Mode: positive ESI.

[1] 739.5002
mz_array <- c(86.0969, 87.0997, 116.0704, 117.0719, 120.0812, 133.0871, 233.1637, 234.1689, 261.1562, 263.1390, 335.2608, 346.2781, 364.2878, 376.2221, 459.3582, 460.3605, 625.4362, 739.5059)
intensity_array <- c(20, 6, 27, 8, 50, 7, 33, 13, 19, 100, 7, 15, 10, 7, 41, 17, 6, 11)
label <- c("C5H12N+", NA, "C5H10NO2+", NA, "C8H10N+", NA, "C14H21N2O+", NA, NA, "C14H19N2O3+", NA, NA, NA, "C20H30N3O4+", NA, NA, "C41H57N2O3+ (CH10N2O4 lost)", "C42H67N4O7+ (precursor)")
Identity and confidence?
C42H67N4O7+; most likely C42H66N4O7 as [M+H]+. No structure assigned. RT = 476 s

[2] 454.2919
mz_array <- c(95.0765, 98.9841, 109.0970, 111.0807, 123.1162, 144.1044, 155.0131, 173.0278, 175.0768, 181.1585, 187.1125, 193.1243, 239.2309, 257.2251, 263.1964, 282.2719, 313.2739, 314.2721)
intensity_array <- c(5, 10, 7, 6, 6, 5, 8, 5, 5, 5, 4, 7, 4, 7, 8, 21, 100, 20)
label <- c(NA, "H4O4P+", NA, "C7H11O+", "C9H15+", NA, NA, NA, NA, "C12H21O+", NA, NA, NA, "C19H29+ (C2H16NO7P lost)", NA, NA, "C19H37O3+ (C2H8NO4P lost)", NA)
Which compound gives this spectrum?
Fragments are those of a lysophosphatidylethanolamine. Mass fits LPE 16:0, C21H44NO7P, as [M+H]+. Branching and the place of the chain on the backbone are not determined. RT = 394 s

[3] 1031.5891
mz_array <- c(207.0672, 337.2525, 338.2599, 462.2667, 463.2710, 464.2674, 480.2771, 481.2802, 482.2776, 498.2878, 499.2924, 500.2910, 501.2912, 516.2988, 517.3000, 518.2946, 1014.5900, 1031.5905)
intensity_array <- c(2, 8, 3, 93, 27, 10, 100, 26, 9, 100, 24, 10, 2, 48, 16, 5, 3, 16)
label <- c(NA, "C24H33O+", NA, NA, NA, "C22H42NO7S+", NA, NA, "C22H44NO8S+", NA, NA, NA, NA, NA, NA, NA, NA, "C52H91N2O14S2+ (precursor)")
What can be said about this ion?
Composition C52H91N2O14S2+; not identified further. RT = 272 s

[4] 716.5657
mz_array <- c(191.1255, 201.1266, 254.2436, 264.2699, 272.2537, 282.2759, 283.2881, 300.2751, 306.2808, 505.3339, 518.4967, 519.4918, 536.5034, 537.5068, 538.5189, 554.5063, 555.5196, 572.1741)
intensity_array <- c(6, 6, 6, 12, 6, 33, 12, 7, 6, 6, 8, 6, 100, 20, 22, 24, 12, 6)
label <- c(NA, "C14H17O+", NA, NA, NA, NA, NA, NA, NA, "C26H49O9+", NA, "C38H63+ (C2H15NO9 lost)", "C34H66NO3+ (C6H12O6 lost)", NA, "C34H68NO3+ (C6H10O6 lost)", "C38H66O2+•", NA, NA)
Identity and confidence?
C40H78NO9+; most likely C40H77NO9 as [M+H]+. No structure assigned. RT = 603 s

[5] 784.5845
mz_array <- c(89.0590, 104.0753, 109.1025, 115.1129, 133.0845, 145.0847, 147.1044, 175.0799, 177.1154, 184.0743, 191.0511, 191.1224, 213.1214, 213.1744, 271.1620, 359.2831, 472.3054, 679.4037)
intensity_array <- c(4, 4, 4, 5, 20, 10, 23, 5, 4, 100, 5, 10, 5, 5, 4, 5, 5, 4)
label <- c(NA, NA, NA, NA, NA, "C7H13O3+", "C10H13N+•", NA, NA, "C12H10NO+", NA, NA, NA, NA, NA, NA, NA, NA)
Which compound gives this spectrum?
C44H83NO8P+; most likely C44H82NO8P as [M+H]+. No structure assigned. RT = 536 s

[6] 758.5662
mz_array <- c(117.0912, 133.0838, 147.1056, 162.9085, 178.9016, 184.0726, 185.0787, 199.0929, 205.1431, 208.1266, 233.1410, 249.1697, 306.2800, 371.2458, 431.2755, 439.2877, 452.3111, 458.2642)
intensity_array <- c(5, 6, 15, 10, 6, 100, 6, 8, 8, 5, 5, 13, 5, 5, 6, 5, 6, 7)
label <- c("C6H13O2+", NA, NA, NA, NA, "C5H15NO4P+", NA, NA, "C10H21O4+", NA, NA, "C12H25O5+", NA, NA, "C19H44O8P+", NA, "C22H47NO6P+", "C23H41NO6P+")
What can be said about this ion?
Level 3: PC 34:2 | C42H80NO8P | [M+H]+. RT = 547 s

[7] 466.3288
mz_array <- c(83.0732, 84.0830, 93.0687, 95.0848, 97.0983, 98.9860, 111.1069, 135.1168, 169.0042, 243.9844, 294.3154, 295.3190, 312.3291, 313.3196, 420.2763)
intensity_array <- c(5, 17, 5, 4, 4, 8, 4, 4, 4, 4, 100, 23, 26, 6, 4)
label <- c(NA, NA, "C7H9+", "C7H11+", NA, NA, NA, "C10H15+", "C7H6O3P+", NA, "C20H40N+ (C3H9O6P lost)", NA, NA, NA, NA)
Annotation?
C23H49NO6P+; most likely C23H48NO6P as [M+H]+. No structure assigned. Class: Glycerophospholipids. RT = 445 s.
Candidates for C23H48NO6P [M+H]+, with the chance of each: 0.09 CCCCCCCCC=CCCCCCCCCNCCOP(=O)(O)OCC(O)CO (in silico) | 0.91 not listed

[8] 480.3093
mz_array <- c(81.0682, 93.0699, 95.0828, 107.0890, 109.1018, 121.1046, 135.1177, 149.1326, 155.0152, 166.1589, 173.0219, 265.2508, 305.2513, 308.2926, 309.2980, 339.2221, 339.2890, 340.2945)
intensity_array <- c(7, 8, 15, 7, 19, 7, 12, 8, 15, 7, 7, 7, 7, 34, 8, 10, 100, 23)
label <- c(NA, "C7H9+", NA, NA, "C8H13+", NA, NA, "C11H17+", NA, "C11H20N+", NA, "C18H33O+", NA, "C20H38NO+ (C3H9O6P lost)", NA, NA, "C21H39O3+ (C2H8NO4P lost)", NA)
Identity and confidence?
Composition C23H47NO7P+; not identified further. RT = 404 s

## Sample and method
Source: Mus musculus
MS platform: maXis
Preparation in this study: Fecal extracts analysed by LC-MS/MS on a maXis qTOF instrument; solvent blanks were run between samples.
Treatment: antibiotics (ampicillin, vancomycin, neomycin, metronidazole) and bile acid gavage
Time: 48 hours
Method: maXis qTOF, LC-MS/MS
Material: feces
Dataset: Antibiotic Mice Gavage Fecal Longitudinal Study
